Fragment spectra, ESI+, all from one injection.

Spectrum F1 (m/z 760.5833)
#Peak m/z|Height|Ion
86.092|18|
109.102|15|
184.074|999|C5H15NO4P+
185.077|78|
234.917|15|
509.666|16|
561.621|25|
586.964|18|
663.041|15|
669.330|15|
685.487|17|
744.023|17|
758.567|31|
760.589|272|precursor
Result: Lipid: PC 34:1 (C42H82NO8P, [M+H]+). Sum composition; the individual chains are not resolved. Eluted at 6.9 min.

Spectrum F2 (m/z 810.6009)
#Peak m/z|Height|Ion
125.000|43|C2H6O4P+
184.074|999|C5H15NO4P+
185.075|48|
186.079|12|
806.571|126|
807.575|154|
808.582|38|
810.603|335|precursor
Result: [M+H]+ of PC 38:4, C46H84NO8P (rule-based lipid annotation). Sum composition; the individual chains are not resolved. Eluted at 6.9 min.

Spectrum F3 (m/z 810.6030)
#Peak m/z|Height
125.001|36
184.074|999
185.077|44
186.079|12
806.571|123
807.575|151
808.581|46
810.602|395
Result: PC 38:4, C46H84NO8P, [M+H]+; phosphatidylcholine by its class-specific fragments. Eluted at 7.0 min.

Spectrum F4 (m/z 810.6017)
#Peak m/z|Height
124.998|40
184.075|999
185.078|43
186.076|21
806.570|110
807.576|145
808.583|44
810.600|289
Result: Level 3: PC 38:4 | C46H84NO8P | [M+H]+. Only the total of carbons and double bonds is known. Eluted at 7.0 min.

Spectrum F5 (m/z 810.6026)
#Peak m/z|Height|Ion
125.000|43|C2H6O4P+
184.074|999|
185.078|95|
186.083|11|
806.567|145|
807.570|240|
808.578|67|
810.602|352|precursor
Result: [M+H]+ of PC 38:4, C46H84NO8P (rule-based lipid annotation). Eluted at 7.1 min.

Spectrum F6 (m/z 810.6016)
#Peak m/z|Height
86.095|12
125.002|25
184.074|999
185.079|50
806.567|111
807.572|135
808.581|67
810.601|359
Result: Level 3: PC 38:4 | C46H84NO8P | [M+H]+. Eluted at 7.1 min.

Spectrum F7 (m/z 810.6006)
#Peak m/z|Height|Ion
86.097|21|
125.001|42|C2H6O4P+
184.074|999|C5H15NO4P+
185.079|56|
806.566|132|
807.571|165|
808.570|43|
810.600|334|precursor
Result: PC 38:4, C46H84NO8P, [M+H]+; phosphatidylcholine by its class-specific fragments. Only the total of carbons and double bonds is known. Eluted at 7.2 min.

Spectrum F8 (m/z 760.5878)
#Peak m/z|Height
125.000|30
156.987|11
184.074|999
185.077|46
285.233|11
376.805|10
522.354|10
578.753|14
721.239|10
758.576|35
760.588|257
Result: Fragments are those of a phosphatidylcholine. Mass fits PC 34:1, C42H82NO8P, as [M+H]+. Sum composition; the individual chains are not resolved. Eluted at 7.4 min.

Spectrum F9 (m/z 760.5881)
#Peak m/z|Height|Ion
125.001|35|
184.074|999|C5H15NO4P+
185.078|60|
519.179|10|
548.691|11|
588.706|10|
757.561|11|
758.547|20|
758.573|20|
758.615|19|
760.583|545|precursor
Result: phosphatidylcholine; PC 34:1; C42H82NO8P; [M+H]+. Eluted at 7.4 min.

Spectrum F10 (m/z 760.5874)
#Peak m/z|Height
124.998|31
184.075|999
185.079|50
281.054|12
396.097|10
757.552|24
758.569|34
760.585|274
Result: [M+H]+ of PC 34:1, C42H82NO8P (rule-based lipid annotation). Sum composition; the individual chains are not resolved. Eluted at 7.4 min.

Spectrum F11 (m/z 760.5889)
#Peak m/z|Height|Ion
125.001|69|C2H6O4P+
166.058|12|
167.211|12|
183.827|13|
184.032|13|
184.074|999|
185.077|77|
186.088|16|
496.731|11|
532.321|10|
757.570|24|
758.566|44|
760.590|327|precursor
Result: Lipid: PC 34:1 (C42H82NO8P, [M+H]+). Eluted at 7.4 min.

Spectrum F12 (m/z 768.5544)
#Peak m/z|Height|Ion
123.119|112|
184.074|363|C5H15NO4P+
203.177|161|
221.142|135|
266.071|157|
310.305|120|
341.307|307|C21H41O3+
422.691|131|
627.445|112|
627.534|999|C41H71O4+
627.749|120|
628.541|385|
766.512|112|
768.552|618|precursor
Result: Ion formula C43H79NO8P+; adduct and structure open. Likely class: Glycerophospholipids. Eluted at 7.8 min.

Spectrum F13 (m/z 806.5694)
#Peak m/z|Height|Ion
125.001|35|
146.982|26|
184.074|999|C5H15NO4P+
185.079|44|
313.283|11|
526.326|12|
599.510|16|
621.485|58|
622.489|12|
745.475|25|
746.481|12|
747.965|12|
804.551|99|
806.566|200|precursor
Result: Likely formula C46H80NO8P ([M+H]+, ion C46H81NO8P+). Likely class: Glycerophospholipids. Eluted at 7.9 min.

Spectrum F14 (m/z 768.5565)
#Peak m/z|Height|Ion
101.097|92|C6H13O+
184.073|489|C5H15NO4P+
203.180|112|C15H23+
310.309|92|C20H40NO+
341.300|163|
376.241|92|
388.914|95|
439.479|99|
627.538|999|C41H71O4+
628.543|629|C37H75NO4P+
629.532|119|
630.550|105|
766.583|160|
768.557|945|precursor
Result: Ion formula C43H79NO8P+; adduct and structure open. Likely class: Glycerophospholipids. Eluted at 7.9 min.

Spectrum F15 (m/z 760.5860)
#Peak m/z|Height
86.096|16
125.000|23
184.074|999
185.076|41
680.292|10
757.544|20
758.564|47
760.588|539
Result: Level 3: PC 34:1 | C42H82NO8P | [M+H]+. Only the total of carbons and double bonds is known. Eluted at 7.9 min.

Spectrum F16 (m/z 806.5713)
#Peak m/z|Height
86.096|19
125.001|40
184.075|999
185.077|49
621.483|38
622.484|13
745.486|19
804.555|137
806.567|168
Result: Fragments are those of a phosphatidylcholine. Mass fits PC 38:6, C46H80NO8P, as [M+H]+. Eluted at 7.9 min.

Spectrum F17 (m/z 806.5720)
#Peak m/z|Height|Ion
125.001|42|C2H6O4P+
146.982|26|
184.074|999|
185.076|24|
204.183|12|
393.180|10|
526.330|10|
599.494|11|
621.494|38|
745.477|26|
746.474|19|
802.538|13|
804.549|127|
806.571|214|precursor
Result: Likely formula C46H80NO8P ([M+H]+, ion C46H81NO8P+). Likely class: Glycerophospholipids. Eluted at 8.0 min.

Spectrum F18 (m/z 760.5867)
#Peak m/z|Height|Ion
125.001|31|
184.074|999|C5H15NO4P+
185.079|62|
496.349|11|
757.558|13|
758.583|50|
760.586|641|precursor
Result: phosphatidylcholine; PC 34:1; C42H82NO8P; [M+H]+. Sum composition; the individual chains are not resolved. Eluted at 8.0 min.

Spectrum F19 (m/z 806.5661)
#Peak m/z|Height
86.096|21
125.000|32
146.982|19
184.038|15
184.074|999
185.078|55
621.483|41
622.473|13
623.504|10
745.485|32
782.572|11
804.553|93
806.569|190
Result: Fragments are those of a phosphatidylcholine. Mass fits PC 38:6, C46H80NO8P, as [M+H]+. Only the total of carbons and double bonds is known. Eluted at 8.0 min.

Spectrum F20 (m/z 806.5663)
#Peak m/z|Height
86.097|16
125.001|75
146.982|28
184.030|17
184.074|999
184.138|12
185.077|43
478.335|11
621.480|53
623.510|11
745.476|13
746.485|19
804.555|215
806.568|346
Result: Likely formula C46H80NO8P ([M+H]+, ion C46H81NO8P+). Likely class: Glycerophospholipids. Eluted at 8.0 min.

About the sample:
Organism or sample type: Mus musculus
Mass spectrometer: Bruker impact HD (Q-TOF)
Study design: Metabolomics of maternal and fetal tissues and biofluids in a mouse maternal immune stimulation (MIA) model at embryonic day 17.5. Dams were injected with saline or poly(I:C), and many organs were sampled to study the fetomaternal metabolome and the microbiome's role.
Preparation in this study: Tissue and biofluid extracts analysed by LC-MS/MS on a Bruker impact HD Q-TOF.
Sample metadata: material: serum; time: embryonic day 17.5; treatment: poly(I:C) (maternal immune stimulation)
Data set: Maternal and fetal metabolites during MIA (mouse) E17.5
